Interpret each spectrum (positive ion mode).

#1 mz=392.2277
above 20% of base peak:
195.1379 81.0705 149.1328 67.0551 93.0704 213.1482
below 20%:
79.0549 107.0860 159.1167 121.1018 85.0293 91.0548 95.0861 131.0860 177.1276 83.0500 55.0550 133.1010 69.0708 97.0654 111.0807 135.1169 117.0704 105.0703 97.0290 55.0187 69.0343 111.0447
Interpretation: C18H34NO8+; most likely C18H30O8 as [M+NH4]+. No structure assigned. CE 27.5.

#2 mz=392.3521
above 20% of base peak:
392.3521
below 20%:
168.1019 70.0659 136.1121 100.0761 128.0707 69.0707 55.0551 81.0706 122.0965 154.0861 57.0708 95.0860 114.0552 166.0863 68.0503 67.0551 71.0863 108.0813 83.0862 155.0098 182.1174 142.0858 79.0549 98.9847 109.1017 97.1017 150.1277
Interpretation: Fragment formulas: 168.1019 C9H14NO2+, 70.0659 C4H8N+. Ion formula C25H46NO2+; adduct and structure open. CE 27.5.
Candidates for C25H45NO2 [M+H]+, with the chance of each: CCCCCCCCCCCCCCCCC=CC=CN1CCCC1C(=O)O (in silico) 19%; other 81%

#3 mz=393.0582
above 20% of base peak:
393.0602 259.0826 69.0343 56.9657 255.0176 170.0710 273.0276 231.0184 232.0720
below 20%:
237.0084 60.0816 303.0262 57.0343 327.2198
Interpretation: No annotation. CE 27.5.

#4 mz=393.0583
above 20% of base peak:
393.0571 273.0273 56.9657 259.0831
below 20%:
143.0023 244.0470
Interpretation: Not annotated. CE 27.5.

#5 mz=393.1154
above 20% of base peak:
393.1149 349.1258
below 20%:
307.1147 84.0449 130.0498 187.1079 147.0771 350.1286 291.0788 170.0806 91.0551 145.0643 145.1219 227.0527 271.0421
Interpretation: C17H22NaO9+; most likely C17H22O9 as [M+Na]+. No structure assigned. CE 27.5.

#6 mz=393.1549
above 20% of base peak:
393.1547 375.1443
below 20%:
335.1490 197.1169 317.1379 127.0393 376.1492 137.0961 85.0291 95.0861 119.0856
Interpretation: Best ion formula, uncertain: C20H25O8+. CE 27.5.

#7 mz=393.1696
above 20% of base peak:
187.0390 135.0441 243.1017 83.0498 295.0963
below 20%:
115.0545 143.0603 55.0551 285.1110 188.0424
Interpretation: Fragment formulas: 243.1017 C15H15O3+, 187.0390 C11H7O3+, 135.0441 C8H7O2+. Best ion formula, uncertain: C24H25O5+. CE 27.5.

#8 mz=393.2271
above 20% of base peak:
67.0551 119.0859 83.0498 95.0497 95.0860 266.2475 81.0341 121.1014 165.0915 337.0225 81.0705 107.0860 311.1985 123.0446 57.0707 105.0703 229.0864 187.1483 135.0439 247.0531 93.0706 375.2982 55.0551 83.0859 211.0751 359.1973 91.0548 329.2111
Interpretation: Assigned ions: 119.0859 C9H11+, 95.0497 C6H7O+, 83.0498 C5H7O+, 67.0551 C5H7+. C22H33O6+; most likely C22H32O6 as [M+H]+. No structure assigned. CE 27.5.
Candidates for C22H32O6 [M+H]+, with the chance of each: Epoxyphomalin C, C=C1C(O)C(O)C2(CC3C(C)=CCC4C(C)(C(=O)O)CCCC34C)OC2C1O 20%; other 80%

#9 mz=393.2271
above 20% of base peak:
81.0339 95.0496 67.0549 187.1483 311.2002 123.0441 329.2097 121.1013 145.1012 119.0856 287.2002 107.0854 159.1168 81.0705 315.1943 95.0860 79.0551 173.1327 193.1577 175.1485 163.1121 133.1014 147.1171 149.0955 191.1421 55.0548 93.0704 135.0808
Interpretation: Peaks explained: 187.1483 C14H19+, 95.0496 C6H7O+, 81.0339 C5H5O+, 67.0549 C5H7+. C22H33O6+; most likely C22H32O6 as [M+H]+. No structure assigned. CE 27.5.

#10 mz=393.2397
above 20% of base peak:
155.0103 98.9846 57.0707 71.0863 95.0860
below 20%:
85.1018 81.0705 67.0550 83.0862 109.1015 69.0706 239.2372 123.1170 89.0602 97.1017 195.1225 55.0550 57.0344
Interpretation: Ion formula C19H38O6P+; adduct and structure open. CE 27.5.
Candidates for C19H37O6P [M+H]+, with the chance of each: CPA(16:0/0:0), CCCCCCCCCCCCCCCC(=O)OCC1COP(=O)(O)O1 30%; other 70%

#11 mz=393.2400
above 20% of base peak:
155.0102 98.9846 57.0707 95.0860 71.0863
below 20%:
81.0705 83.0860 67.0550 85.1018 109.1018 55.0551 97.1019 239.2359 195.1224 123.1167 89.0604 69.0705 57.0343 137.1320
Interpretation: Assigned ions: 155.0102 C3H8O5P+, 98.9846 H4O4P+, 95.0860 C7H11+, 81.0705 C6H9+, 71.0863 C5H11+, 57.0707 C4H9+. Ion formula C19H38O6P+; adduct and structure open. Class: Glycerophospholipids. CE 27.5.
Candidates for C19H37O6P [M+H]+, with the chance of each: CPA(16:0/0:0), CCCCCCCCCCCCCCCC(=O)OCC1COP(=O)(O)O1 30%; other 70%

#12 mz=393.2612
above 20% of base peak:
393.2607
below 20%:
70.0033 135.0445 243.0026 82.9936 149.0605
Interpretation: Not annotated. CE 27.5.

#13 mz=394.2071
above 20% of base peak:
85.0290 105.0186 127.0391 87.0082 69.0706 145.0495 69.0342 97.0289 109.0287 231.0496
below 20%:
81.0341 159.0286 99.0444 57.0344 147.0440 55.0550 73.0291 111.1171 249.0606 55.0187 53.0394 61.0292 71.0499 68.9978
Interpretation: C17H32NO9+; most likely C17H28O9 as [M+NH4]+. No structure assigned. CE 27.5.
Candidates for C17H28O9 [M+NH4]+, with the chance of each: C=CCCCCCCOC1OC(COC(=O)CC(=O)O)C(O)C(O)C1O (in silico) 14%; other 86%

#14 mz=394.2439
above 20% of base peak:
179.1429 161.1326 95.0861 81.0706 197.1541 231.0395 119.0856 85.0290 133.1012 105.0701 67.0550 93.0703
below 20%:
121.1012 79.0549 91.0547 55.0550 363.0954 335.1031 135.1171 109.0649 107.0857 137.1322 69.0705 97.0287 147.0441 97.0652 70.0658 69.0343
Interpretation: C18H36NO8+; most likely C18H32O8 as [M+NH4]+. No structure assigned. CE 27.5.

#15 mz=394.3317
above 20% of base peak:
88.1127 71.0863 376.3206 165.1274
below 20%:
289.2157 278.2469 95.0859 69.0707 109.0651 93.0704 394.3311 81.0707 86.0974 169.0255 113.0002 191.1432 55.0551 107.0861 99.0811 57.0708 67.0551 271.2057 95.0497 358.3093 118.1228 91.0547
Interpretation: C24H44NO3+; most likely C24H43NO3 as [M+H]+. No structure assigned. CE 27.5.

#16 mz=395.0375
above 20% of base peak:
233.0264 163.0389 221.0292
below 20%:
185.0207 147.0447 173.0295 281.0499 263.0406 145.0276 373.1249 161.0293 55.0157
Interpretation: Unassigned. CE 27.5.

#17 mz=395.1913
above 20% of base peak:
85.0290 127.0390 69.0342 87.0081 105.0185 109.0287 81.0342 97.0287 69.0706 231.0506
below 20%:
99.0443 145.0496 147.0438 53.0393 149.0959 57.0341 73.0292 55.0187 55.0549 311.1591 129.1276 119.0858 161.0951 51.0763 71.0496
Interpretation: Fragment formulas: 127.0390 C6H7O3+, 87.0081 C3H3O3+, 85.0290 C4H5O2+, 69.0342 C4H5O+. C17H31O10+; most likely C17H30O10 as [M+H]+. No structure assigned. CE 27.5.

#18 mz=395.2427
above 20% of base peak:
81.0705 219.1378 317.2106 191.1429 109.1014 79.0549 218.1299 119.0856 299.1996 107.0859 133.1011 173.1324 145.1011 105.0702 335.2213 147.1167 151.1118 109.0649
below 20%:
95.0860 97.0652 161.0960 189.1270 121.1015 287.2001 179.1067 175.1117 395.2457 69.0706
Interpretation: Peaks explained: 317.2106 C20H29O3+, 219.1378 C14H19O2+, 191.1429 C13H19O+, 109.1014 C8H13+, 81.0705 C6H9+, 79.0549 C6H7+. Ion formula C22H35O6+; adduct and structure open. CE 27.5.

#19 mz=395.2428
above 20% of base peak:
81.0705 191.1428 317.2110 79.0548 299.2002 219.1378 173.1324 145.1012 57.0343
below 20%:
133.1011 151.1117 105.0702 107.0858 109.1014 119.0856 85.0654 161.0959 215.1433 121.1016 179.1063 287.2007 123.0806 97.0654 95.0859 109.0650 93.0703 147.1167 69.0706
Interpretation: Ion formula C22H35O6+; adduct and structure open. CE 27.5.

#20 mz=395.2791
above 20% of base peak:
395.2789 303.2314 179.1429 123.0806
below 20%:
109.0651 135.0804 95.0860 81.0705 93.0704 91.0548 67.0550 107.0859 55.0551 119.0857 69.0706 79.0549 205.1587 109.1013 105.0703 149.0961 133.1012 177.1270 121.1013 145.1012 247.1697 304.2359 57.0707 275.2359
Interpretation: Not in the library, but it fragments like MG 18:3 offset by +42.0106 = +C2H2O. That gives C23H38O5 ([M+H]+). The formula is firmer than the structure. CE 27.5.

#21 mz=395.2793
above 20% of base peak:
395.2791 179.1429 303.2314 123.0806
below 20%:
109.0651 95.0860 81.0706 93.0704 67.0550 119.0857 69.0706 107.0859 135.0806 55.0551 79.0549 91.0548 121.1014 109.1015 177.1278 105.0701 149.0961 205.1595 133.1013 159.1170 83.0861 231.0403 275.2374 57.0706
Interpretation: C23H39O5+; most likely C23H38O5 as [M+H]+. No structure assigned. CE 27.5.
Candidates for C23H38O5 [M+H]+, with the chance of each: CCCCCc1oc(C=CCCCCCCC(=O)OCC(O)CO)c(C)c1C (in silico) 12%; other 88%

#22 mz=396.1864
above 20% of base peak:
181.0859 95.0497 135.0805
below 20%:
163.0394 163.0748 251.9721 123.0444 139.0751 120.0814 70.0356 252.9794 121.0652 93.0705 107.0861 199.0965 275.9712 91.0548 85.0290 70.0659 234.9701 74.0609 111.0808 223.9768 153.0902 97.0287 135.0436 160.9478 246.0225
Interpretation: C16H30NO10+; most likely C16H26O10 as [M+NH4]+. No structure assigned. CE 27.5.

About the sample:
Source given for the study: Leonurus japonicus
Acquired on: Q Exactive
Title: Reference metabolome of Leonurus japonicus, several tissues, redundant spectra removed
